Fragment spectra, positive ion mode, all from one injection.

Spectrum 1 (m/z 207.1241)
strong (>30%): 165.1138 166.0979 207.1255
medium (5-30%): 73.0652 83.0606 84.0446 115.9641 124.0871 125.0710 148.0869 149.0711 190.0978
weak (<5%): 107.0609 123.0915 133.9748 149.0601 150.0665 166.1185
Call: Composition C10H15N4O+; not identified further. (p = 0.95). RT = 353 s.
Annotated peaks: m/z 207.1255 precursor; m/z 190.0978 C10H12N3O+ (NH3 lost); m/z 166.0979 C8H12N3O+ (C2H3N lost); m/z 165.1138 C8H13N4+ (C2H2O lost); m/z 149.0711 C8H9N2O+ (C2H6N2 lost); m/z 148.0869 C8H10N3+ (C2H5NO lost); m/z 125.0710 C6H9N2O+ (C4H6N2 lost); m/z 124.0871 C6H10N3+ (C4H5NO lost); m/z 84.0446 C4H6NO+; m/z 83.0606 C4H7N2+; m/z 73.0652 C4H9O+

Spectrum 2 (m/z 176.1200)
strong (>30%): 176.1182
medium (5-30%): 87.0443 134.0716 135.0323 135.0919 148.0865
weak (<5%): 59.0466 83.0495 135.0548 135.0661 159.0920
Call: Composition C10H14N3+; not identified further. (p = 0.91). RT = 360 s.
Annotated peaks: m/z 176.1182 precursor; m/z 159.0920 C10H11N2+ (NH3 lost); m/z 148.0865 C8H10N3+ (C2H4 lost); m/z 135.0919 C8H11N2+ (C2H3N lost); m/z 134.0716 C7H8N3+ (C3H6 lost)

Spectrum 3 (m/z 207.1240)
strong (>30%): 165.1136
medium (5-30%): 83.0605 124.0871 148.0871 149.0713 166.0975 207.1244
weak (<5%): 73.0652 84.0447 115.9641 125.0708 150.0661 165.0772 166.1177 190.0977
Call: Ion C10H15N4O+, likely [M+H]+ of C10H14N4O; structure open. (p = 0.80). RT = 364 s.
Annotated peaks: m/z 207.1244 precursor; m/z 190.0977 C10H12N3O+ (NH3 lost); m/z 166.0975 C8H12N3O+ (C2H3N lost); m/z 165.1136 C8H13N4+ (C2H2O lost); m/z 149.0713 C8H9N2O+ (C2H6N2 lost); m/z 148.0871 C8H10N3+ (C2H5NO lost); m/z 124.0871 C6H10N3+ (C4H5NO lost); m/z 84.0447 C4H6NO+; m/z 83.0605 C4H7N2+; m/z 73.0652 C4H9O+

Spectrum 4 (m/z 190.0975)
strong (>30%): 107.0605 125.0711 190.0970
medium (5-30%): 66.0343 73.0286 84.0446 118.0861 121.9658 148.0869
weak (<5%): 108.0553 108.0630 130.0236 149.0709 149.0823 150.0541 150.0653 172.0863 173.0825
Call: Composition C10H12N3O+; not identified further. (p = 0.99). RT = 365 s.
Annotated peaks: m/z 190.0970 precursor; m/z 149.0709 C8H9N2O+ (C2H3N lost); m/z 148.0869 C8H10N3+ (C2H2O lost); m/z 125.0711 C6H9N2O+ (C4H3N lost); m/z 107.0605 C6H7N2+ (C4H5NO lost); m/z 84.0446 C4H6NO+; m/z 66.0343 C4H4N+

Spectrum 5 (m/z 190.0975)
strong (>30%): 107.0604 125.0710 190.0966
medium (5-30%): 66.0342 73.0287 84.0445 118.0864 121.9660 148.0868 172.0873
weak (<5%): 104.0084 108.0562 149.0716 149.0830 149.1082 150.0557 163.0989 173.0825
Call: Composition C10H12N3O+; not identified further. (p = 0.99). RT = 354 s.
Annotated peaks: m/z 190.0966 precursor; m/z 172.0873 C10H10N3+ (H2O lost); m/z 149.0830 C9H11NO+•; m/z 149.0716 C8H9N2O+ (C2H3N lost); m/z 148.0868 C8H10N3+ (C2H2O lost); m/z 125.0710 C6H9N2O+ (C4H3N lost); m/z 108.0562 C5H6N3+ (C5H6O lost); m/z 107.0604 C6H7N2+ (C4H5NO lost); m/z 84.0445 C4H6NO+; m/z 66.0342 C4H4N+

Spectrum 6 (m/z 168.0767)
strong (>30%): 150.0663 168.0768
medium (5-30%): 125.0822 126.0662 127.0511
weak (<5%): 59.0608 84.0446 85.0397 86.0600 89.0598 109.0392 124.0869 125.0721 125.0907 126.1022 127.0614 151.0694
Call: Ion C7H10N3O2+, likely [M+H]+ of C7H9N3O2; structure open. (p = 0.97). RT = 373 s.
Chance of each structure for C7H9N3O2 [M+H]+: N-(6-methoxypyrimidin-4-yl)acetamide, COc1cc(NC(C)=O)ncn1 (0.06); CC(=O)c1c(N)nc(C)[nH]c1=O (in silico) (0.04); N-(2-methyl-6-oxo-1H-pyrimidin-4-yl)acetamide, CC(=O)Nc1cc(=O)[nH]c(C)n1 (in silico) (0.03); not listed (0.87)
Annotated peaks: m/z 168.0768 precursor; m/z 150.0663 C7H8N3O+ (H2O lost); m/z 127.0511 C5H7N2O2+ (C2H3N lost); m/z 126.0662 C5H8N3O+ (C2H2O lost); m/z 59.0608 C2H7N2+

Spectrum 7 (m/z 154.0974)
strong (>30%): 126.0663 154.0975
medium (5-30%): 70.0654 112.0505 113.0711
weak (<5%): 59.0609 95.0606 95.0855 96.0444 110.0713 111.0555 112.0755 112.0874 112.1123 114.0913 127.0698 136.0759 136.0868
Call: Ion C7H12N3O+, likely [M+H]+ of C7H11N3O; structure open. (p = 0.82). RT = 365 s.
Chance of each structure for C7H11N3O [M+H]+: N-Acetylhistamine, CC(=O)NCCc1c[nH]cn1 (0.22); not listed (0.78)
Annotated peaks: m/z 154.0975 precursor; m/z 126.0663 C5H8N3O+ (C2H4 lost); m/z 113.0711 C5H9N2O+ (C2H3N lost); m/z 112.0505 C4H6N3O+ (C3H6 lost); m/z 70.0654 C4H8N+ (C3H4N2O lost)

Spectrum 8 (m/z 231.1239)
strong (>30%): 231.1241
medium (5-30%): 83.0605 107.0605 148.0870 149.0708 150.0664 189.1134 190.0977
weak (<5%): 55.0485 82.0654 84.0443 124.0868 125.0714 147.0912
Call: Composition C12H15N4O+; not identified further. (p = 1.00). RT = 363 s.
Annotated peaks: m/z 231.1241 precursor; m/z 190.0977 C10H12N3O+ (C2H3N lost); m/z 189.1134 C10H13N4+ (C2H2O lost); m/z 150.0664 C7H8N3O+ (C5H7N lost); m/z 149.0708 C8H9N2O+ (C4H6N2 lost); m/z 148.0870 C8H10N3+ (C4H5NO lost); m/z 147.0912 C9H11N2+ (C3H4N2O lost); m/z 125.0714 C6H9N2O+; m/z 124.0868 C6H10N3+; m/z 107.0605 C6H7N2+; m/z 84.0443 C4H6NO+; m/z 83.0605 C4H7N2+; m/z 82.0654 C5H8N+

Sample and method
Source given for the study: environmental samples
Instrument: Q Exactive
Preparation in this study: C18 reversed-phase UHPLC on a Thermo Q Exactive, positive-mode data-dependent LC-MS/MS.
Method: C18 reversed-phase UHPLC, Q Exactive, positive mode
Title: EMP 500 Metabolomics
Tags: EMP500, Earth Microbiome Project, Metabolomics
